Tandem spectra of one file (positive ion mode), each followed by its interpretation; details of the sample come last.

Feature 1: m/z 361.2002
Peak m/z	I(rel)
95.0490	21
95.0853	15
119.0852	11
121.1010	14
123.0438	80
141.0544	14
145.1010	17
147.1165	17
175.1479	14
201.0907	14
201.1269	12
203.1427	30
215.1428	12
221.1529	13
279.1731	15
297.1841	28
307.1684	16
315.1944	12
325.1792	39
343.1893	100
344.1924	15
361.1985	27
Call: Composition C21H29O5+; not identified further. Likely class: Prenol lipids. Confidence 1.00. tR 5.3 min.
Fragment ions: m/z 361.1985 C21H29O5+ precursor; m/z 343.1893 C21H27O4+; m/z 325.1792 C21H25O3+; m/z 315.1944 C20H27O3+; m/z 307.1684 C21H23O2+; m/z 297.1841 C20H25O2+; m/z 279.1731 C20H23O+; m/z 221.1529 C14H21O2+; m/z 215.1428 C15H19O+; m/z 203.1427 C14H19O+; m/z 201.1269 C14H17O+; m/z 201.0907 C13H13O2+; m/z 175.1479 C13H19+; m/z 147.1165 C11H15+; m/z 145.1010 C11H13+; m/z 141.0544 C7H9O3+; m/z 123.0438 C7H7O2+; m/z 121.1010 C9H13+; m/z 119.0852 C9H11+; m/z 95.0853 C7H11+; m/z 95.0490 C6H7O+

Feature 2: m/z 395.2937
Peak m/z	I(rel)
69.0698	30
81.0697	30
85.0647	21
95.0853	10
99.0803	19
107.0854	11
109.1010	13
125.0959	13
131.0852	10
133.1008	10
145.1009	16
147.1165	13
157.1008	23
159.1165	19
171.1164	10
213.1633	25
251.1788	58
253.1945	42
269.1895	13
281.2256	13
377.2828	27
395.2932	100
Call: Composition C27H39O2+; not identified further. Confidence 1.00. tR 5.3 min.
Fragment ions: m/z 395.2932 C27H39O2+ precursor; m/z 377.2828 C27H37O+; m/z 281.2256 C21H29+; m/z 269.1895 C19H25O+; m/z 253.1945 C19H25+; m/z 251.1788 C19H23+; m/z 213.1633 C16H21+; m/z 171.1164 C13H15+; m/z 159.1165 C12H15+; m/z 157.1008 C12H13+; m/z 147.1165 C11H15+; m/z 145.1009 C11H13+; m/z 133.1008 C10H13+; m/z 131.0852 C10H11+; m/z 125.0959 C8H13O+; m/z 109.1010 C8H13+; m/z 107.0854 C8H11+; m/z 99.0803 C6H11O+; m/z 95.0853 C7H11+; m/z 85.0647 C5H9O+; m/z 81.0697 C6H9+; m/z 69.0698 C5H9+

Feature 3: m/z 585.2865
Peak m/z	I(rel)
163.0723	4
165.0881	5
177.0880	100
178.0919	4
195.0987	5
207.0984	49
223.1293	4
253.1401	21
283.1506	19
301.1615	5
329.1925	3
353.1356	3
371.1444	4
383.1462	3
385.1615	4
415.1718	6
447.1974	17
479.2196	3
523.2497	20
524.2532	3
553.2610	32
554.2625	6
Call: No confident match or formula. tR 5.3 min.

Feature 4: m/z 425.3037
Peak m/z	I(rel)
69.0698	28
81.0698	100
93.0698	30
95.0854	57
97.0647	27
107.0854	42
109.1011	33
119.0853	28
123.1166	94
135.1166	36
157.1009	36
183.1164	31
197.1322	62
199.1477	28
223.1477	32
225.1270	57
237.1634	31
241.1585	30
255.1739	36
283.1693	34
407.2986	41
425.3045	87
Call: Composition C28H41O3+; not identified further. Likely class: Steroids and steroid derivatives. Confidence 1.00. tR 5.4 min.
Fragment ions: m/z 425.3045 C28H41O3+ precursor; m/z 283.1693 C19H23O2+; m/z 255.1739 C18H23O+; m/z 241.1585 C17H21O+; m/z 237.1634 C18H21+; m/z 225.1270 C16H17O+; m/z 223.1477 C17H19+; m/z 199.1477 C15H19+; m/z 197.1322 C15H17+; m/z 183.1164 C14H15+; m/z 157.1009 C12H13+; m/z 135.1166 C10H15+; m/z 123.1166 C9H15+; m/z 119.0853 C9H11+; m/z 109.1011 C8H13+; m/z 107.0854 C8H11+; m/z 97.0647 C6H9O+; m/z 95.0854 C7H11+; m/z 93.0698 C7H9+; m/z 81.0698 C6H9+; m/z 69.0698 C5H9+

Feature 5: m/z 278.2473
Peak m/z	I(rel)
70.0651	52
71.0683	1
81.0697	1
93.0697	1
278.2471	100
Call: Composition C18H32NO+; not identified further. Confidence 0.99. tR 5.4 min.
Fragment ions: m/z 278.2471 C18H32NO+ precursor; m/z 70.0651 C4H8N+

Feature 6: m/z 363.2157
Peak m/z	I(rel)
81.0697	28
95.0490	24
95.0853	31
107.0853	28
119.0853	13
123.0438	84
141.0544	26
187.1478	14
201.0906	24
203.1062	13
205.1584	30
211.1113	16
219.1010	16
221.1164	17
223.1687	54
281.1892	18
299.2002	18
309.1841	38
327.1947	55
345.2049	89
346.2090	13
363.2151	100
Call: Ion C21H31O5+, likely [M+H]+ of C21H30O5; structure open. Likely class: Prenol lipids. Confidence 0.97. tR 5.4 min.
Structure candidates for C21H30O5 [M+H]+, most likely first: Tricycloalternarene K, CC(CCCC(C)C1=CCC2(C)OC3=C(CC12)C(=O)CCC3O)C(=O)O, p=8%; CC(CCCC(C)C1=CCC2(C)OC3=C(CC12)C(=O)C(O)CC3)C(=O)O, p=4%; CC(C=O)=CCCC(C)C1=CCC(C)(O)C1CC1=C(O)CCC(O)C1=O, p=3%; something else, p=85%
Fragment ions: m/z 363.2151 C21H31O5+ precursor; m/z 345.2049 C21H29O4+; m/z 327.1947 C21H27O3+; m/z 309.1841 C21H25O2+; m/z 299.2002 C20H27O2+; m/z 281.1892 C20H25O+; m/z 223.1687 C14H23O2+; m/z 221.1164 C13H17O3+; m/z 219.1010 C13H15O3+; m/z 205.1584 C14H21O+; m/z 203.1062 C13H15O2+; m/z 201.0906 C13H13O2+; m/z 187.1478 C14H19+; m/z 141.0544 C7H9O3+; m/z 123.0438 C7H7O2+; m/z 119.0853 C9H11+; m/z 107.0853 C8H11+; m/z 95.0853 C7H11+; m/z 95.0490 C6H7O+; m/z 81.0697 C6H9+

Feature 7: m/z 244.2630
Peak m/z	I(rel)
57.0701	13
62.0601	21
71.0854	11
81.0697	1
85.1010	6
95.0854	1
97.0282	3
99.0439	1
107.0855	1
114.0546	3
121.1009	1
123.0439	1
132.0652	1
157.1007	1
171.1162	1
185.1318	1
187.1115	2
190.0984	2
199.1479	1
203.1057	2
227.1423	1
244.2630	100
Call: Ion C15H34NO+, likely [M+H]+ of C15H33NO; structure open. Confidence 0.93. tR 5.4 min.
Structure candidates for C15H33NO [M+H]+, most likely first: 2-(tridecan-2-ylamino)ethanol, CCCCCCCCCCCC(C)NCCO, p=15%; something else, p=85%
Fragment ions: m/z 244.2630 C15H34NO+ precursor; m/z 95.0854 C7H11+; m/z 85.1010 C6H13+; m/z 81.0697 C6H9+; m/z 71.0854 C5H11+; m/z 62.0601 C2H8NO+; m/z 57.0701 C4H9+

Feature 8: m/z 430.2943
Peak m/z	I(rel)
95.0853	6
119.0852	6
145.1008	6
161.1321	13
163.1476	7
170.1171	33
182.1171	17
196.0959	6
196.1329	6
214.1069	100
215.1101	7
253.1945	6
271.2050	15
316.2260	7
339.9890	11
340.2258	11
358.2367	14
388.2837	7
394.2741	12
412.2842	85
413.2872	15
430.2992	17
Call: Level 2: C26H39NO4 | [M+H]+ | C1(C)(C2C=CC3CC(C)CC(C)C3C2C(=O)c2c(O)c(C(C)CC)n(C)c2O)OC1C. tR 5.4 min.
Fragment ions: m/z 430.2992 C26H40NO4+ precursor; m/z 412.2842 C26H38NO3+; m/z 394.2741 C26H36NO2+; m/z 388.2837 C24H38NO3+; m/z 358.2367 C22H32NO3+ from *C1C=CC2CC(C)CC(C)C2C1C(=O)c1c(O)c(C(C)CC)n(C)c1O; m/z 340.2258 C22H30NO2+; m/z 316.2260 C20H30NO2+; m/z 214.1069 C10H16NO4+; m/z 196.1329 C11H18NO2+; m/z 196.0959 C10H14NO3+ from *C(=O)c1c(O)c(C(C)CC)n(C)c1O; m/z 182.1171 C10H16NO2+; m/z 170.1171 C9H16NO2+ from *c1c(O)c(C(C)CC)n(C)c1O; m/z 163.1476 C12H19+; m/z 161.1321 C12H17+; m/z 145.1008 C11H13+; m/z 119.0852 C9H11+; m/z 95.0853 C7H11+

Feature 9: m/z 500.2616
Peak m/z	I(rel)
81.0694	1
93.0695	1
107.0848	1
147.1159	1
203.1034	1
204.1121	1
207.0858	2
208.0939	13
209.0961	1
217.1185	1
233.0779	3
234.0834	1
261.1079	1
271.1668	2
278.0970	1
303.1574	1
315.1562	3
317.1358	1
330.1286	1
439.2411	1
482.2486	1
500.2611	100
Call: Ion C26H39NNaO7+, likely [M+Na]+ of C26H39NO7; structure open. Confidence 0.94. tR 5.5 min.
Fragment ions: m/z 500.2611 C26H39NNaO7+ precursor; m/z 482.2486 C26H37NNaO6+; m/z 317.1358 C16H22NaO5+; m/z 315.1562 C17H24NaO4+; m/z 271.1668 C16H24NaO2+; m/z 233.0779 C11H14NaO4+; m/z 217.1185 C12H18NaO2+; m/z 208.0939 C9H15NNaO3+; m/z 207.0858 C8H15O6+; m/z 147.1159 C11H15+; m/z 93.0695 C7H9+; m/z 81.0694 C6H9+

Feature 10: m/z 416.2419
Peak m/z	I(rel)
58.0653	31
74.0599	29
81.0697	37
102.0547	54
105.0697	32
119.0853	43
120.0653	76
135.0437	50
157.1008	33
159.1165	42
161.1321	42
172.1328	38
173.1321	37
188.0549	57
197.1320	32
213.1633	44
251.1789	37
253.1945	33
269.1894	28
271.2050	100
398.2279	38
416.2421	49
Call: Composition C24H34NO5+; not identified further. Confidence 0.99. tR 5.5 min.
Fragment ions: m/z 416.2421 C24H34NO5+ precursor; m/z 271.2050 C19H27O+; m/z 269.1894 C19H25O+; m/z 253.1945 C19H25+; m/z 251.1789 C19H23+; m/z 213.1633 C16H21+; m/z 197.1320 C15H17+; m/z 188.0549 C7H10NO5+; m/z 173.1321 C13H17+; m/z 172.1328 C9H18NO2+; m/z 161.1321 C12H17+; m/z 159.1165 C12H15+; m/z 157.1008 C12H13+; m/z 135.0437 C8H7O2+; m/z 120.0653 C4H10NO3+; m/z 119.0853 C9H11+; m/z 105.0697 C8H9+; m/z 102.0547 C4H8NO2+; m/z 81.0697 C6H9+; m/z 74.0599 C3H8NO+; m/z 58.0653 C3H8N+

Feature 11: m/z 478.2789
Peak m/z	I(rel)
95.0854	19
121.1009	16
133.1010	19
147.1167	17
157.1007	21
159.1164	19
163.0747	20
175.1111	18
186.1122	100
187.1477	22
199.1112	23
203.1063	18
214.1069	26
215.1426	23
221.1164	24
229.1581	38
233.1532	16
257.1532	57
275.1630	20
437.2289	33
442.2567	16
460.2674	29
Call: Composition C26H40NO7+; not identified further. Confidence 0.98. tR 5.5 min.
Structure candidates for C26H39NO7 [M+H]+, most likely first: CC(=CC(C)C(=O)CCCC1CC(=O)NC(=O)C1)C1OC(=O)C=CCCCCC(O)C(O)C1C (in silico), p=5%; CC(=CC(C)C(=O)CCCC1CC(=O)NC(=O)C1)C(O)C(C)C(O)CC=CCCC=CC(=O)O, p=4%; CC(=CC(C)CCC=CCCC=CC(=O)O)C(O)C(C)C(=O)CC(O)CC1CC(=O)NC(=O)C1, p=4%; something else, p=87%
Fragment ions: m/z 460.2674 C26H38NO6+; m/z 442.2567 C26H36NO5+; m/z 275.1630 C17H23O3+; m/z 257.1532 C17H21O2+; m/z 233.1532 C15H21O2+; m/z 229.1581 C16H21O+; m/z 221.1164 C13H17O3+; m/z 215.1426 C15H19O+; m/z 214.1069 C10H16NO4+; m/z 203.1063 C13H15O2+; m/z 199.1112 C14H15O+; m/z 187.1477 C14H19+; m/z 186.1122 C9H16NO3+; m/z 175.1111 C12H15O+; m/z 163.0747 C10H11O2+; m/z 159.1164 C12H15+; m/z 157.1007 C12H13+; m/z 147.1167 C11H15+; m/z 133.1010 C10H13+; m/z 121.1009 C9H13+; m/z 95.0854 C7H11+

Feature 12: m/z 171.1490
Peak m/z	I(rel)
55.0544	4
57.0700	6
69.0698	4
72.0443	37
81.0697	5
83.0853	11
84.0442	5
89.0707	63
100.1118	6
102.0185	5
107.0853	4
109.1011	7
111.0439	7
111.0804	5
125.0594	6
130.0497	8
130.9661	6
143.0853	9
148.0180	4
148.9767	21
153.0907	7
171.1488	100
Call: Ion C9H19N2O+, likely [M+H]+ of C9H18N2O; structure open. Confidence 0.95. tR 5.5 min.
Fragment ions: m/z 171.1488 C9H19N2O+ precursor; m/z 111.0804 C7H11O+; m/z 109.1011 C8H13+; m/z 107.0853 C8H11+; m/z 100.1118 C6H14N+; m/z 89.0707 C3H9N2O+; m/z 84.0442 C4H6NO+; m/z 83.0853 C6H11+; m/z 81.0697 C6H9+; m/z 72.0443 C3H6NO+; m/z 69.0698 C5H9+; m/z 57.0700 C4H9+; m/z 55.0544 C4H7+

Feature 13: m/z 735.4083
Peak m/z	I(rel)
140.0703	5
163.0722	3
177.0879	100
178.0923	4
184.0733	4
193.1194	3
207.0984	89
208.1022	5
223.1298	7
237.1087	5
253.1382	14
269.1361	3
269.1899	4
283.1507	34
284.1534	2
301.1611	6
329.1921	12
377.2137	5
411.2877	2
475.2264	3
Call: Not annotated. tR 5.5 min.

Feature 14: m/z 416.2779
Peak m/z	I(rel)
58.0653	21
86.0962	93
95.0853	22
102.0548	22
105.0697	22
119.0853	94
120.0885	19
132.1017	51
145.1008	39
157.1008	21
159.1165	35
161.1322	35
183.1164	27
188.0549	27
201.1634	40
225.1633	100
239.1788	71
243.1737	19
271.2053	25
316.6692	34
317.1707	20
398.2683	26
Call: Composition C25H38NO4+; not identified further. Confidence 0.98. tR 5.5 min.
Fragment ions: m/z 398.2683 C25H36NO3+; m/z 271.2053 C19H27O+; m/z 243.1737 C17H23O+; m/z 239.1788 C18H23+; m/z 225.1633 C17H21+; m/z 201.1634 C15H21+; m/z 183.1164 C14H15+; m/z 161.1322 C12H17+; m/z 159.1165 C12H15+; m/z 157.1008 C12H13+; m/z 145.1008 C11H13+; m/z 132.1017 C6H14NO2+; m/z 119.0853 C9H11+; m/z 105.0697 C8H9+; m/z 102.0548 C4H8NO2+; m/z 95.0853 C7H11+; m/z 86.0962 C5H12N+; m/z 58.0653 C3H8N+

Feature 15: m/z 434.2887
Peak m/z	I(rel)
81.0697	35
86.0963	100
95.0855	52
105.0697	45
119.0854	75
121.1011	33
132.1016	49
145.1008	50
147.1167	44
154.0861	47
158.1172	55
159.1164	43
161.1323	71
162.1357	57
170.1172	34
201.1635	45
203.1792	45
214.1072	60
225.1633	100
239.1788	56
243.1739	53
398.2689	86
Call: Best ion formula, uncertain: C25H40NO5+. Confidence 0.77. tR 5.5 min.
Fragment ions: m/z 398.2689 C25H36NO3+; m/z 243.1739 C17H23O+; m/z 239.1788 C18H23+; m/z 225.1633 C17H21+; m/z 214.1072 C10H16NO4+; m/z 203.1792 C15H23+; m/z 201.1635 C15H21+; m/z 170.1172 C9H16NO2+; m/z 161.1323 C12H17+; m/z 159.1164 C12H15+; m/z 158.1172 C8H16NO2+; m/z 154.0861 C8H12NO2+; m/z 147.1167 C11H15+; m/z 145.1008 C11H13+; m/z 132.1016 C6H14NO2+; m/z 121.1011 C9H13+; m/z 119.0854 C9H11+; m/z 105.0697 C8H9+; m/z 95.0855 C7H11+; m/z 86.0963 C5H12N+; m/z 81.0697 C6H9+

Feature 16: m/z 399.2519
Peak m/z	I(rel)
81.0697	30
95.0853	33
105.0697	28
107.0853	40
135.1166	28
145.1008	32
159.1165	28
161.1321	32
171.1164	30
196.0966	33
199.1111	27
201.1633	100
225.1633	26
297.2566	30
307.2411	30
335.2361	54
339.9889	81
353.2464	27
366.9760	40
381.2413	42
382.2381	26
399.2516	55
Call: Composition C25H35O4+; not identified further. Confidence 0.99. tR 5.5 min.
Fragment ions: m/z 399.2516 C25H35O4+ precursor; m/z 381.2413 C25H33O3+; m/z 353.2464 C24H33O2+; m/z 335.2361 C24H31O+; m/z 307.2411 C23H31+; m/z 297.2566 C22H33+; m/z 225.1633 C17H21+; m/z 201.1633 C15H21+; m/z 199.1111 C14H15O+; m/z 171.1164 C13H15+; m/z 161.1321 C12H17+; m/z 159.1165 C12H15+; m/z 145.1008 C11H13+; m/z 135.1166 C10H15+; m/z 107.0853 C8H11+; m/z 105.0697 C8H9+; m/z 95.0853 C7H11+; m/z 81.0697 C6H9+

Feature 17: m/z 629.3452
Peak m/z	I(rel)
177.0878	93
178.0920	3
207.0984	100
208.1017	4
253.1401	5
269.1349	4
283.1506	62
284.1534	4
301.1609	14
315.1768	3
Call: No annotation. tR 5.5 min.

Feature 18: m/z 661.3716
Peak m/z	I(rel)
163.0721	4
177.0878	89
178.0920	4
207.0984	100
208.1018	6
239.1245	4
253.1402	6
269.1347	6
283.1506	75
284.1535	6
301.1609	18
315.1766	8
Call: Not annotated. tR 5.5 min.

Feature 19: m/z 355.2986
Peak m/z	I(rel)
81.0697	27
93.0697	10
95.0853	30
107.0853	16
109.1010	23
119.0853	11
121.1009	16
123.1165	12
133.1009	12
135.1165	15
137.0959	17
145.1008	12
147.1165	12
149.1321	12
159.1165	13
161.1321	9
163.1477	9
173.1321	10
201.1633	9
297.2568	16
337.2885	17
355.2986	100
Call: Composition C25H39O+; not identified further. Confidence 1.00. tR 5.5 min.
Fragment ions: m/z 355.2986 C25H39O+ precursor; m/z 337.2885 C25H37+; m/z 297.2568 C22H33+; m/z 201.1633 C15H21+; m/z 173.1321 C13H17+; m/z 163.1477 C12H19+; m/z 161.1321 C12H17+; m/z 159.1165 C12H15+; m/z 149.1321 C11H17+; m/z 147.1165 C11H15+; m/z 145.1008 C11H13+; m/z 137.0959 C9H13O+; m/z 135.1165 C10H15+; m/z 133.1009 C10H13+; m/z 123.1165 C9H15+; m/z 121.1009 C9H13+; m/z 119.0853 C9H11+; m/z 109.1010 C8H13+; m/z 107.0853 C8H11+; m/z 95.0853 C7H11+; m/z 93.0697 C7H9+; m/z 81.0697 C6H9+

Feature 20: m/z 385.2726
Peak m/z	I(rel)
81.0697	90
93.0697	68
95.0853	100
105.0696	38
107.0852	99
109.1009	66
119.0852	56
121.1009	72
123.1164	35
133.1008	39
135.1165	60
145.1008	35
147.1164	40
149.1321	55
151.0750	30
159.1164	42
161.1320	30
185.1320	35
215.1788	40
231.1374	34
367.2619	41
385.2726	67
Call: Composition C25H37O3+; not identified further. Likely class: Prenol lipids. Confidence 1.00. tR 5.5 min.
Fragment ions: m/z 385.2726 C25H37O3+ precursor; m/z 367.2619 C25H35O2+; m/z 231.1374 C15H19O2+; m/z 215.1788 C16H23+; m/z 185.1320 C14H17+; m/z 161.1320 C12H17+; m/z 159.1164 C12H15+; m/z 151.0750 C9H11O2+; m/z 149.1321 C11H17+; m/z 147.1164 C11H15+; m/z 145.1008 C11H13+; m/z 135.1165 C10H15+; m/z 133.1008 C10H13+; m/z 123.1164 C9H15+; m/z 121.1009 C9H13+; m/z 119.0852 C9H11+; m/z 109.1009 C8H13+; m/z 107.0852 C8H11+; m/z 105.0696 C8H9+; m/z 95.0853 C7H11+; m/z 93.0697 C7H9+; m/z 81.0697 C6H9+

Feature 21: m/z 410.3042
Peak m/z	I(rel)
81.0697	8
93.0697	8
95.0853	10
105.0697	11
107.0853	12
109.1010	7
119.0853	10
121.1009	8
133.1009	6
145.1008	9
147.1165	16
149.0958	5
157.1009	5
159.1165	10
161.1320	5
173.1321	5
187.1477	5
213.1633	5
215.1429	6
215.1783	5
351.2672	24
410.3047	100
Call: Composition C27H40NO2+; not identified further. Confidence 0.93. tR 5.5 min.
Fragment ions: m/z 410.3047 C27H40NO2+ precursor; m/z 351.2672 C25H35O+; m/z 215.1783 C16H23+; m/z 215.1429 C15H19O+; m/z 213.1633 C16H21+; m/z 187.1477 C14H19+; m/z 173.1321 C13H17+; m/z 161.1320 C12H17+; m/z 159.1165 C12H15+; m/z 157.1009 C12H13+; m/z 149.0958 C10H13O+; m/z 147.1165 C11H15+; m/z 145.1008 C11H13+; m/z 133.1009 C10H13+; m/z 121.1009 C9H13+; m/z 119.0853 C9H11+; m/z 109.1010 C8H13+; m/z 107.0853 C8H11+; m/z 105.0697 C8H9+; m/z 95.0853 C7H11+; m/z 93.0697 C7H9+; m/z 81.0697 C6H9+

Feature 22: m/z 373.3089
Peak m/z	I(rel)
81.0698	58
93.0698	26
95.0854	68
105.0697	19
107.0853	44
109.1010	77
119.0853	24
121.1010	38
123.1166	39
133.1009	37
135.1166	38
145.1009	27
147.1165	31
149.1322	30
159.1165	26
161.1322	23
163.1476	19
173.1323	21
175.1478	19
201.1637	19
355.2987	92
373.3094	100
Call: Composition C25H41O2+; not identified further. Confidence 1.00. tR 5.5 min.
Fragment ions: m/z 373.3094 C25H41O2+ precursor; m/z 355.2987 C25H39O+; m/z 201.1637 C15H21+; m/z 175.1478 C13H19+; m/z 173.1323 C13H17+; m/z 163.1476 C12H19+; m/z 161.1322 C12H17+; m/z 159.1165 C12H15+; m/z 149.1322 C11H17+; m/z 147.1165 C11H15+; m/z 145.1009 C11H13+; m/z 135.1166 C10H15+; m/z 133.1009 C10H13+; m/z 123.1166 C9H15+; m/z 121.1010 C9H13+; m/z 119.0853 C9H11+; m/z 109.1010 C8H13+; m/z 107.0853 C8H11+; m/z 105.0697 C8H9+; m/z 95.0854 C7H11+; m/z 93.0698 C7H9+; m/z 81.0698 C6H9+

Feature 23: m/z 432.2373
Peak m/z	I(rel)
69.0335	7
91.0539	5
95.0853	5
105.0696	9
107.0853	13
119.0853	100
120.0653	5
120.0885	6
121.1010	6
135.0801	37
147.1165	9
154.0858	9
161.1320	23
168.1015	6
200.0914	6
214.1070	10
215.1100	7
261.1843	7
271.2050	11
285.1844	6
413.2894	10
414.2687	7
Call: Best ion formula, uncertain: C24H34NO6+. Confidence 0.65. tR 5.5 min.
Fragment ions: m/z 285.1844 C19H25O2+; m/z 271.2050 C19H27O+; m/z 261.1843 C17H25O2+; m/z 214.1070 C10H16NO4+; m/z 200.0914 C9H14NO4+; m/z 168.1015 C9H14NO2+; m/z 161.1320 C12H17+; m/z 154.0858 C8H12NO2+; m/z 147.1165 C11H15+; m/z 135.0801 C9H11O+; m/z 121.1010 C9H13+; m/z 120.0653 C4H10NO3+; m/z 119.0853 C9H11+; m/z 107.0853 C8H11+; m/z 105.0696 C8H9+; m/z 95.0853 C7H11+; m/z 91.0539 C7H7+; m/z 69.0335 C4H5O+

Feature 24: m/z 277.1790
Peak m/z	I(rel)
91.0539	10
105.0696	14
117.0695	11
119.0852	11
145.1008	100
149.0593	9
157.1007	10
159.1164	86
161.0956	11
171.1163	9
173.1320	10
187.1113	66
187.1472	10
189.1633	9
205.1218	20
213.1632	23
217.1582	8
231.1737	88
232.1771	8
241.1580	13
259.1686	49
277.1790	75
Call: Composition C17H25O3+; not identified further. Confidence 0.99. tR 5.5 min.
Fragment ions: m/z 277.1790 C17H25O3+ precursor; m/z 259.1686 C17H23O2+; m/z 241.1580 C17H21O+; m/z 231.1737 C16H23O+; m/z 217.1582 C15H21O+; m/z 213.1632 C16H21+; m/z 205.1218 C13H17O2+; m/z 189.1633 C14H21+; m/z 187.1472 C14H19+; m/z 187.1113 C13H15O+; m/z 173.1320 C13H17+; m/z 171.1163 C13H15+; m/z 161.0956 C11H13O+; m/z 159.1164 C12H15+; m/z 157.1007 C12H13+; m/z 149.0593 C9H9O2+; m/z 145.1008 C11H13+; m/z 119.0852 C9H11+; m/z 117.0695 C9H9+; m/z 105.0696 C8H9+; m/z 91.0539 C7H7+

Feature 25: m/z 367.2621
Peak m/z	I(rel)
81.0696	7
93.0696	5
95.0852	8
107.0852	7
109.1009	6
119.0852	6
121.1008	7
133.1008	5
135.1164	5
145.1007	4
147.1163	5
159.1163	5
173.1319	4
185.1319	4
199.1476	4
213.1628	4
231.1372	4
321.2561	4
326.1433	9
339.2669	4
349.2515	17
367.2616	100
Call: Composition C25H35O2+; not identified further. Confidence 1.00. tR 5.6 min.
Fragment ions: m/z 367.2616 C25H35O2+ precursor; m/z 349.2515 C25H33O+; m/z 339.2669 C24H35O+; m/z 321.2561 C24H33+; m/z 231.1372 C15H19O2+; m/z 213.1628 C16H21+; m/z 199.1476 C15H19+; m/z 185.1319 C14H17+; m/z 173.1319 C13H17+; m/z 159.1163 C12H15+; m/z 147.1163 C11H15+; m/z 145.1007 C11H13+; m/z 135.1164 C10H15+; m/z 133.1008 C10H13+; m/z 121.1008 C9H13+; m/z 119.0852 C9H11+; m/z 109.1009 C8H13+; m/z 107.0852 C8H11+; m/z 95.0852 C7H11+; m/z 93.0696 C7H9+; m/z 81.0696 C6H9+

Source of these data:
Organism: Alternaria
Instrument: Q Exactive
Time: 3 weeks
Extract: ethyl acetate
Method: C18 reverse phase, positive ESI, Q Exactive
Material: fungal culture extract
Dataset: Chemical and Genetic Fungal Diversity
Keywords: LCMS, ALTERNARIA
